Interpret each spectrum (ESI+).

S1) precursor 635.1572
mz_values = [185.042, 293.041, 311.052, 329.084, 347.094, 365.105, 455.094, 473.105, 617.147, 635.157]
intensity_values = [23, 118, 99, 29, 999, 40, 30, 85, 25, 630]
C27H32NaO16+; most likely C27H32O16 as [M+Na]+. No structure assigned. (p = 0.98). Retention 3.9 min.
Peak assignments: 635.157 C27H32NaO16+ (precursor) | 473.105 C21H22NaO11+ | 347.094 C12H20NaO10+ | 311.052 C15H12NaO6+ | 293.041 C15H10NaO5+

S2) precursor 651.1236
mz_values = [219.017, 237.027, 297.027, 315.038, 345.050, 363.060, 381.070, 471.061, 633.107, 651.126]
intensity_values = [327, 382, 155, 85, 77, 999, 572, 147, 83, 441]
Unassigned. Retention 3.9 min.

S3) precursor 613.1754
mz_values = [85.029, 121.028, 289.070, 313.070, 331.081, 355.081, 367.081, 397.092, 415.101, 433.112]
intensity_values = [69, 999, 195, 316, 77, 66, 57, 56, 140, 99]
C27H33O16+; most likely C27H32O16 as [M+H]+. No structure assigned. (p = 0.98). Retention 3.9 min.
Peak assignments: 433.112 C21H21O10+ | 415.101 C21H19O9+ | 355.081 C19H15O7+ | 331.081 C17H15O7+ | 313.070 C17H13O6+ | 289.070 C15H13O6+ | 121.028 C7H5O2+ | 85.029 C4H5O2+

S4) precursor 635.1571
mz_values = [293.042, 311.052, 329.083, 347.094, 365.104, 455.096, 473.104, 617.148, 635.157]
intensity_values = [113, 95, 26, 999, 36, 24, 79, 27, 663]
C27H32NaO16+; most likely C27H32O16 as [M+Na]+. No structure assigned. (p = 0.98). Retention 3.9 min.
Peak assignments: 635.157 C27H32NaO16+ (precursor) | 473.104 C21H22NaO11+ | 347.094 C12H20NaO10+ | 311.052 C15H12NaO6+ | 293.042 C15H10NaO5+

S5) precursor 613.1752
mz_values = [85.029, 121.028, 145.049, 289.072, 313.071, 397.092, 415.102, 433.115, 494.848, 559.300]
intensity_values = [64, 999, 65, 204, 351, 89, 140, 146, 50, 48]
C27H33O16+; most likely C27H32O16 as [M+H]+. No structure assigned. (p = 0.97). Retention 3.9 min.
Peak assignments: 433.115 C21H21O10+ | 415.102 C21H19O9+ | 313.071 C17H13O6+ | 289.072 C15H13O6+ | 145.049 C6H9O4+ | 121.028 C7H5O2+ | 85.029 C4H5O2+

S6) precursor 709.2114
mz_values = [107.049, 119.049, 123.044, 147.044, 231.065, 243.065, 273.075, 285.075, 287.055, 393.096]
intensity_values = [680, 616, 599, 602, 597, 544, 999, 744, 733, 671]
C36H37O15+; most likely C36H36O15 as [M+H]+. No structure assigned. Likely class: Flavonoids. (p = 0.99). Retention 3.9 min.
Chance of each structure for C36H36O15 [M+H]+: 0.06 OCC1OC(OC2C(c3ccc(O)cc3)Oc3cc(O)cc(O)c3C2c2c(O)cc(O)c3c2OC(c2ccc(O)cc2)C(O)C3)C(O)C(O)C1O (in silico) | 0.05 OCC1OC(OC2Cc3c(O)cc(O)c(C4c5c(O)cc(O)cc5OC(c5ccc(O)cc5)C4O)c3OC2c2ccc(O)cc2)C(O)C(O)C1O (in silico) | 0.89 something else
Peak assignments: 393.096 C22H17O7+ | 287.055 C15H11O6+ | 285.075 C16H13O5+ | 273.075 C15H13O5+ | 243.065 C14H11O4+ | 231.065 C13H11O4+ | 147.044 C9H7O2+ | 123.044 C7H7O2+ | 119.049 C8H7O+ | 107.049 C7H7O+

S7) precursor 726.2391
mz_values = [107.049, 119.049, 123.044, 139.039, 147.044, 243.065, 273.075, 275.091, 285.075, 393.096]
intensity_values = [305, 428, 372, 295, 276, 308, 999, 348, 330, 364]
C36H40NO15+; most likely C36H36O15 as [M+NH4]+. No structure assigned. Likely class: Flavonoids. (p = 0.99). Retention 3.9 min.
Peak assignments: 393.096 C22H17O7+ | 285.075 C16H13O5+ | 275.091 C15H15O5+ | 273.075 C15H13O5+ | 243.065 C14H11O4+ | 147.044 C9H7O2+ | 139.039 C7H7O3+ | 123.044 C7H7O2+ | 119.049 C8H7O+ | 107.049 C7H7O+

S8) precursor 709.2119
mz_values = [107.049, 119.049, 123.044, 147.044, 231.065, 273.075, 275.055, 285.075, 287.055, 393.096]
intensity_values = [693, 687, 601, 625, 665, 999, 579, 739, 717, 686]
C36H37O15+; most likely C36H36O15 as [M+H]+. No structure assigned. (p = 0.99). Retention 3.9 min.
Chance of each structure for C36H36O15 [M+H]+: 0.06 OCC1OC(OC2C(c3ccc(O)cc3)Oc3cc(O)cc(O)c3C2c2c(O)cc(O)c3c2OC(c2ccc(O)cc2)C(O)C3)C(O)C(O)C1O (in silico) | 0.05 OCC1OC(OC2Cc3c(O)cc(O)c(C4c5c(O)cc(O)cc5OC(c5ccc(O)cc5)C4O)c3OC2c2ccc(O)cc2)C(O)C(O)C1O (in silico) | 0.89 something else
Peak assignments: 393.096 C22H17O7+ | 287.055 C15H11O6+ | 285.075 C16H13O5+ | 275.055 C14H11O6+ | 273.075 C15H13O5+ | 231.065 C13H11O4+ | 147.044 C9H7O2+ | 123.044 C7H7O2+ | 119.049 C8H7O+ | 107.049 C7H7O+

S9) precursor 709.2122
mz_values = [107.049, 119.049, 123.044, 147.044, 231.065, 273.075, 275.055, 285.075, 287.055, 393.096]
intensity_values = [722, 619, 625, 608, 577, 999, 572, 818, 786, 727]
C36H37O15+; most likely C36H36O15 as [M+H]+. No structure assigned. Likely class: Flavonoids. (p = 0.99). Retention 3.9 min.
Chance of each structure for C36H36O15 [M+H]+: 0.06 OCC1OC(OC2C(c3ccc(O)cc3)Oc3cc(O)cc(O)c3C2c2c(O)cc(O)c3c2OC(c2ccc(O)cc2)C(O)C3)C(O)C(O)C1O (in silico) | 0.05 OCC1OC(OC2Cc3c(O)cc(O)c(C4c5c(O)cc(O)cc5OC(c5ccc(O)cc5)C4O)c3OC2c2ccc(O)cc2)C(O)C(O)C1O (in silico) | 0.89 something else
Peak assignments: 393.096 C22H17O7+ | 287.055 C15H11O6+ | 285.075 C16H13O5+ | 275.055 C14H11O6+ | 273.075 C15H13O5+ | 231.065 C13H11O4+ | 147.044 C9H7O2+ | 123.044 C7H7O2+ | 119.049 C8H7O+ | 107.049 C7H7O+

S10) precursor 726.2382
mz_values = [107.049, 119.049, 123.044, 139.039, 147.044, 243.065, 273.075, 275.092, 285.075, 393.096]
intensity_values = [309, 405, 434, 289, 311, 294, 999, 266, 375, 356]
C36H40NO15+; most likely C36H36O15 as [M+NH4]+. No structure assigned. Likely class: Flavonoids. (p = 0.99). Retention 3.9 min.
Peak assignments: 393.096 C22H17O7+ | 285.075 C16H13O5+ | 275.092 C15H15O5+ | 273.075 C15H13O5+ | 243.065 C14H11O4+ | 147.044 C9H7O2+ | 139.039 C7H7O3+ | 123.044 C7H7O2+ | 119.049 C8H7O+ | 107.049 C7H7O+

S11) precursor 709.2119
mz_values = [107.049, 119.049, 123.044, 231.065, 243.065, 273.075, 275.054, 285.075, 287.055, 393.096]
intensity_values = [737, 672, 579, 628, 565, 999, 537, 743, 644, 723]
C36H37O15+; most likely C36H36O15 as [M+H]+. No structure assigned. Likely class: Flavonoids. (p = 0.99). Retention 4.0 min.
Chance of each structure for C36H36O15 [M+H]+: 0.06 OCC1OC(OC2C(c3ccc(O)cc3)Oc3cc(O)cc(O)c3C2c2c(O)cc(O)c3c2OC(c2ccc(O)cc2)C(O)C3)C(O)C(O)C1O (in silico) | 0.05 OCC1OC(OC2Cc3c(O)cc(O)c(C4c5c(O)cc(O)cc5OC(c5ccc(O)cc5)C4O)c3OC2c2ccc(O)cc2)C(O)C(O)C1O (in silico) | 0.89 something else
Peak assignments: 393.096 C22H17O7+ | 287.055 C15H11O6+ | 285.075 C16H13O5+ | 275.054 C14H11O6+ | 273.075 C15H13O5+ | 243.065 C14H11O4+ | 231.065 C13H11O4+ | 123.044 C7H7O2+ | 119.049 C8H7O+ | 107.049 C7H7O+

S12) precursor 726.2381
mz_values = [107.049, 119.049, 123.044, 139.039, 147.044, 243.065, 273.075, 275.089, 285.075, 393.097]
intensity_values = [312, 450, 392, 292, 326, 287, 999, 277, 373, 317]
C36H40NO15+; most likely C36H36O15 as [M+NH4]+. No structure assigned. (p = 0.99). Retention 4.0 min.
Peak assignments: 393.097 C22H17O7+ | 285.075 C16H13O5+ | 273.075 C15H13O5+ | 243.065 C14H11O4+ | 147.044 C9H7O2+ | 139.039 C7H7O3+ | 123.044 C7H7O2+ | 119.049 C8H7O+ | 107.049 C7H7O+

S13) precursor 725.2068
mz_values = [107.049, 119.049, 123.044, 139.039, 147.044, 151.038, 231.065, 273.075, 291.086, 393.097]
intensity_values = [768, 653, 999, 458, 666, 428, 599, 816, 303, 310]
C36H37O16+; most likely C36H36O16 as [M+H]+. No structure assigned. (p = 0.97). Retention 4.0 min.
Chance of each structure for C36H36O16 [M+H]+: 0.09 OCC1OC(OC2Cc3c(O)cc(O)c(C4c5c(O)cc(O)cc5OC(c5ccc(O)cc5)C4O)c3OC2c2ccc(O)c(O)c2)C(O)C(O)C1O | 0.04 OCC1OC(OC2C(c3ccc(O)cc3)Oc3cc(O)cc(O)c3C2c2c(O)cc(O)c3c2OC(c2ccc(O)c(O)c2)C(O)C3)C(O)C(O)C1O | 0.87 something else
Peak assignments: 393.097 C22H17O7+ | 291.086 C15H15O6+ | 273.075 C15H13O5+ | 231.065 C13H11O4+ | 151.038 C8H7O3+ | 147.044 C9H7O2+ | 139.039 C7H7O3+ | 123.044 C7H7O2+ | 119.049 C8H7O+ | 107.049 C7H7O+

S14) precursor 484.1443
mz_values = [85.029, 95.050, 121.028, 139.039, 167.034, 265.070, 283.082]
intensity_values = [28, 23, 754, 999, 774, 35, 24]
C21H26NO12+; most likely C21H22O12 as [M+NH4]+. No structure assigned. (p = 0.99). Retention 4.1 min.
Peak assignments: 167.034 C8H7O4+ | 139.039 C7H7O3+ | 121.028 C7H5O2+

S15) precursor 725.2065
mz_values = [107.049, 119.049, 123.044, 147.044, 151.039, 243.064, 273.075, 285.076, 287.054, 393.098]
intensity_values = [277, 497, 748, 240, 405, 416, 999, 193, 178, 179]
C36H37O16+; most likely C36H36O16 as [M+H]+. No structure assigned. Likely class: Flavonoids. (p = 0.95). Retention 4.1 min.
Chance of each structure for C36H36O16 [M+H]+: 0.09 OCC1OC(OC2Cc3c(O)cc(O)c(C4c5c(O)cc(O)cc5OC(c5ccc(O)cc5)C4O)c3OC2c2ccc(O)c(O)c2)C(O)C(O)C1O | 0.04 OCC1OC(OC2C(c3ccc(O)cc3)Oc3cc(O)cc(O)c3C2c2c(O)cc(O)c3c2OC(c2ccc(O)c(O)c2)C(O)C3)C(O)C(O)C1O | 0.87 something else
Peak assignments: 393.098 C22H17O7+ | 287.054 C15H11O6+ | 285.076 C16H13O5+ | 273.075 C15H13O5+ | 243.064 C14H11O4+ | 151.039 C8H7O3+ | 147.044 C9H7O2+ | 123.044 C7H7O2+ | 119.049 C8H7O+ | 107.049 C7H7O+

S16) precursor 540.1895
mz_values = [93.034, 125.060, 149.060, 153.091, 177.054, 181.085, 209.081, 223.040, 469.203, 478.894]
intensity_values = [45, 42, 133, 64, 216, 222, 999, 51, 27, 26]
No annotation. Retention 4.2 min.

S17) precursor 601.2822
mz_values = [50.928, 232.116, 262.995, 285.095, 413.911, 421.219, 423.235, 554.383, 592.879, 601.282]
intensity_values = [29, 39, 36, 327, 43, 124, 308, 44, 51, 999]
C27H46NaO13+; most likely C27H46O13 as [M+Na]+. No structure assigned. (p = 0.94). Retention 4.3 min.
Peak assignments: 601.282 C27H46NaO13+ (precursor) | 423.235 C21H36NaO7+ | 421.219 C21H34NaO7+ | 285.095 C11H18NaO7+

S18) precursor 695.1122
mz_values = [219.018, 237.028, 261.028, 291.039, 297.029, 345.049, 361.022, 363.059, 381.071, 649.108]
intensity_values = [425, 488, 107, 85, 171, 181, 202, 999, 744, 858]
Not annotated. Retention 4.3 min.

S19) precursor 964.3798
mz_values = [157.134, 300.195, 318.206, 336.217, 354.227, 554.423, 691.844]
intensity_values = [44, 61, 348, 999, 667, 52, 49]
Unassigned. Retention 4.3 min.

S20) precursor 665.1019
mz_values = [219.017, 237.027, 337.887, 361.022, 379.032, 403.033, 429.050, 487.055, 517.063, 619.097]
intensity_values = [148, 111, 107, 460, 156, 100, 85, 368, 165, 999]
Unassigned. Retention 4.5 min.

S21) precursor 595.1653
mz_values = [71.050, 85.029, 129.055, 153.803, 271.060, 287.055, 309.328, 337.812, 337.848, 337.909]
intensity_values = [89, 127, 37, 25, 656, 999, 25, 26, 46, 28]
The ion is C27H31O15+. (p = 1.00). Retention 4.6 min.
Peak assignments: 287.055 C15H11O6+ | 271.060 C15H11O5+ | 85.029 C4H5O2+ | 71.050 C4H7O+

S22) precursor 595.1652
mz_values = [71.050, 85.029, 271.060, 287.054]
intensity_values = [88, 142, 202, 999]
The ion is C27H31O15+. Likely class: Flavonoids. (p = 1.00). Retention 4.6 min.
Peak assignments: 287.054 C15H11O6+ | 271.060 C15H11O5+ | 85.029 C4H5O2+ | 71.050 C4H7O+

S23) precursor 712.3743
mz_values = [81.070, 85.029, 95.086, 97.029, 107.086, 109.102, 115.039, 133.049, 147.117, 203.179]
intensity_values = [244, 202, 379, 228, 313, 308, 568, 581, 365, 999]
C32H58NO16+; most likely C32H54O16 as [M+NH4]+. No structure assigned. Likely class: Prenol lipids. (p = 0.99). Retention 4.9 min.
Peak assignments: 203.179 C15H23+ | 147.117 C11H15+ | 133.049 C5H9O4+ | 115.039 C5H7O3+ | 109.102 C8H13+ | 107.086 C8H11+ | 97.029 C5H5O2+ | 95.086 C7H11+ | 85.029 C4H5O2+ | 81.070 C6H9+

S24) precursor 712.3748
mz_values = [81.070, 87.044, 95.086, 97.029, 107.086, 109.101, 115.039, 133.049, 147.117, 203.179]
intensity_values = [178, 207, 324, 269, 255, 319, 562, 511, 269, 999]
C32H58NO16+; most likely C32H54O16 as [M+NH4]+. No structure assigned. Likely class: Prenol lipids. (p = 0.99). Retention 4.9 min.
Peak assignments: 203.179 C15H23+ | 147.117 C11H15+ | 133.049 C5H9O4+ | 115.039 C5H7O3+ | 109.101 C8H13+ | 107.086 C8H11+ | 97.029 C5H5O2+ | 95.086 C7H11+ | 87.044 C4H7O2+ | 81.070 C6H9+

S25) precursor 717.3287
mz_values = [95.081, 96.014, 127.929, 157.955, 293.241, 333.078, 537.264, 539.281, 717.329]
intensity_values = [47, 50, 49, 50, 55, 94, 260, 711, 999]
C32H54NaO16+; most likely C32H54O16 as [M+Na]+. No structure assigned. Likely class: Prenol lipids. This ion alone may not settle the call. (p = 0.93). Retention 4.9 min.
Peak assignments: 717.329 C32H54NaO16+ (precursor) | 539.281 C26H44NaO10+ | 333.078 C11H18NaO10+

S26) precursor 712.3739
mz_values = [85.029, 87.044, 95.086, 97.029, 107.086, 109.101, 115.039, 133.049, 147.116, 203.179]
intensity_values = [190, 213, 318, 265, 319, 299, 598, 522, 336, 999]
C32H58NO16+; most likely C32H54O16 as [M+NH4]+. No structure assigned. Likely class: Prenol lipids. (p = 0.99). Retention 4.9 min.
Peak assignments: 203.179 C15H23+ | 147.116 C11H15+ | 133.049 C5H9O4+ | 115.039 C5H7O3+ | 109.101 C8H13+ | 107.086 C8H11+ | 97.029 C5H5O2+ | 95.086 C7H11+ | 87.044 C4H7O2+ | 85.029 C4H5O2+

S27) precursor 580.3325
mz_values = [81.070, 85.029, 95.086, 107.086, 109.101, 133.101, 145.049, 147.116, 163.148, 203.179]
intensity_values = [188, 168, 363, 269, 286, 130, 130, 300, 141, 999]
C27H50NO12+; most likely C27H46O12 as [M+NH4]+. No structure assigned. (p = 0.99). Retention 5.0 min.
Peak assignments: 203.179 C15H23+ | 163.148 C12H19+ | 147.116 C11H15+ | 145.049 C6H9O4+ | 133.101 C10H13+ | 109.101 C8H13+ | 107.086 C8H11+ | 95.086 C7H11+ | 85.029 C4H5O2+ | 81.070 C6H9+

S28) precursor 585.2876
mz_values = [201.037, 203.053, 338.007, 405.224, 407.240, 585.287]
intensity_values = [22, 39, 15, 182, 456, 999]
C27H46NaO12+; most likely C27H46O12 as [M+Na]+. No structure assigned. Likely class: Prenol lipids. (p = 0.99). Retention 5.1 min.
Peak assignments: 585.287 C27H46NaO12+ (precursor) | 407.240 C21H36NaO6+ | 405.224 C21H34NaO6+ | 203.053 C6H12NaO6+ | 201.037 C6H10NaO6+

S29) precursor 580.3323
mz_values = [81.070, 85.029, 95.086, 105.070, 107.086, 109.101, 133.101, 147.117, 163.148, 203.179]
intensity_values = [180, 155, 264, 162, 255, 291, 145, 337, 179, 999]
C27H50NO12+; most likely C27H46O12 as [M+NH4]+. No structure assigned. Likely class: Prenol lipids. (p = 0.99). Retention 5.1 min.
Peak assignments: 203.179 C15H23+ | 163.148 C12H19+ | 147.117 C11H15+ | 133.101 C10H13+ | 109.101 C8H13+ | 107.086 C8H11+ | 105.070 C8H9+ | 95.086 C7H11+ | 85.029 C4H5O2+ | 81.070 C6H9+

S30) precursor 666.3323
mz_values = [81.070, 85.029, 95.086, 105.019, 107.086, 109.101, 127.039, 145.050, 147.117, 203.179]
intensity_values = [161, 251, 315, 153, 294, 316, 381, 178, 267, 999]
C30H52NO15+; most likely C30H48O15 as [M+NH4]+. No structure assigned. (p = 0.98). Retention 5.2 min.
Peak assignments: 203.179 C15H23+ | 147.117 C11H15+ | 145.050 C6H9O4+ | 127.039 C6H7O3+ | 109.101 C8H13+ | 107.086 C8H11+ | 105.019 C3H5O4+ | 95.086 C7H11+ | 85.029 C4H5O2+ | 81.070 C6H9+

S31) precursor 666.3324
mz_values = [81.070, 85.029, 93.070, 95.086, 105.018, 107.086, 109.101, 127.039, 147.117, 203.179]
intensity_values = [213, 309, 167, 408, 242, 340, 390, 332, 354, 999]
C30H52NO15+; most likely C30H48O15 as [M+NH4]+. No structure assigned. (p = 0.99). Retention 5.2 min.
Peak assignments: 203.179 C15H23+ | 147.117 C11H15+ | 127.039 C6H7O3+ | 109.101 C8H13+ | 107.086 C8H11+ | 105.018 C3H5O4+ | 95.086 C7H11+ | 93.070 C7H9+ | 85.029 C4H5O2+ | 81.070 C6H9+

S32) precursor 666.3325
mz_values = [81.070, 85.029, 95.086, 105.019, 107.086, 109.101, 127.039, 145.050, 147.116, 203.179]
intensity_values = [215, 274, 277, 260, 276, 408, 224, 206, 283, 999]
C30H52NO15+; most likely C30H48O15 as [M+NH4]+. No structure assigned. (p = 0.97). Retention 5.2 min.
Peak assignments: 203.179 C15H23+ | 147.116 C11H15+ | 145.050 C6H9O4+ | 127.039 C6H7O3+ | 109.101 C8H13+ | 107.086 C8H11+ | 105.019 C3H5O4+ | 95.086 C7H11+ | 85.029 C4H5O2+ | 81.070 C6H9+

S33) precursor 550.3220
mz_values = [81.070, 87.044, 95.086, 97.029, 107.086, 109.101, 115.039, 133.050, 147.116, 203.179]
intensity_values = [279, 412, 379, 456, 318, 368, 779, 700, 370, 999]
C26H48NO11+; most likely C26H44O11 as [M+NH4]+. No structure assigned. Likely class: Prenol lipids. (p = 0.97). Retention 5.5 min.
Peak assignments: 203.179 C15H23+ | 147.116 C11H15+ | 133.050 C5H9O4+ | 115.039 C5H7O3+ | 109.101 C8H13+ | 107.086 C8H11+ | 97.029 C5H5O2+ | 95.086 C7H11+ | 87.044 C4H7O2+ | 81.070 C6H9+

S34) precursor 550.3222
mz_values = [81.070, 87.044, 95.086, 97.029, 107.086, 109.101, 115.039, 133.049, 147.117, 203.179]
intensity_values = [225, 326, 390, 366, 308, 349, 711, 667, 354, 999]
C26H48NO11+; most likely C26H44O11 as [M+NH4]+. No structure assigned. Likely class: Prenol lipids. (p = 0.99). Retention 5.5 min.
Peak assignments: 203.179 C15H23+ | 147.117 C11H15+ | 133.049 C5H9O4+ | 115.039 C5H7O3+ | 109.101 C8H13+ | 107.086 C8H11+ | 97.029 C5H5O2+ | 95.086 C7H11+ | 87.044 C4H7O2+ | 81.070 C6H9+

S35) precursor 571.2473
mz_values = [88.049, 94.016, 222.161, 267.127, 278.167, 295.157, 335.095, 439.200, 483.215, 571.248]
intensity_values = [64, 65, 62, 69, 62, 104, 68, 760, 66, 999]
Not annotated. Retention 5.5 min.

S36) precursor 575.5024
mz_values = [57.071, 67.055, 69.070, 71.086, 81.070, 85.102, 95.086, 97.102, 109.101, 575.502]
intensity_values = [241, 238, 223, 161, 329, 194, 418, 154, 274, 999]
C37H67O4+; most likely C37H68O5 as [M+H-H2O]+. No structure assigned. Likely class: Glycerolipids. (p = 0.92). Retention 6.6 min.
Peak assignments: 575.502 C37H67O4+ (precursor) | 109.101 C8H13+ | 97.102 C7H13+ | 95.086 C7H11+ | 85.102 C6H13+ | 81.070 C6H9+ | 71.086 C5H11+ | 69.070 C5H9+ | 67.055 C5H7+ | 57.071 C4H9+

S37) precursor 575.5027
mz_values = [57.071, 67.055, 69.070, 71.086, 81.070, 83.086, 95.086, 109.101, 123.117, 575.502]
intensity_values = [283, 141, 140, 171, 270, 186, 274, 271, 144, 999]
C37H67O4+; most likely C37H68O5 as [M+H-H2O]+. No structure assigned. Likely class: Glycerolipids. (p = 0.90). Retention 6.7 min.
Peak assignments: 575.502 C37H67O4+ (precursor) | 123.117 C9H15+ | 109.101 C8H13+ | 95.086 C7H11+ | 83.086 C6H11+ | 81.070 C6H9+ | 71.086 C5H11+ | 69.070 C5H9+ | 67.055 C5H7+ | 57.071 C4H9+

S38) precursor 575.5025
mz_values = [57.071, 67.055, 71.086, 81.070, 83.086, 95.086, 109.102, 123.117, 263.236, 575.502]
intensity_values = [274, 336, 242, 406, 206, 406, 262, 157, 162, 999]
C37H67O4+; most likely C37H68O5 as [M+H-H2O]+. No structure assigned. Likely class: Glycerolipids. (p = 0.91). Retention 6.7 min.
Peak assignments: 575.502 C37H67O4+ (precursor) | 123.117 C9H15+ | 109.102 C8H13+ | 95.086 C7H11+ | 83.086 C6H11+ | 81.070 C6H9+ | 71.086 C5H11+ | 67.055 C5H7+ | 57.071 C4H9+

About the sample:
Organism or sample type: Malvaviscus arboreus
Acquired on: Orbitrap Fusion
Run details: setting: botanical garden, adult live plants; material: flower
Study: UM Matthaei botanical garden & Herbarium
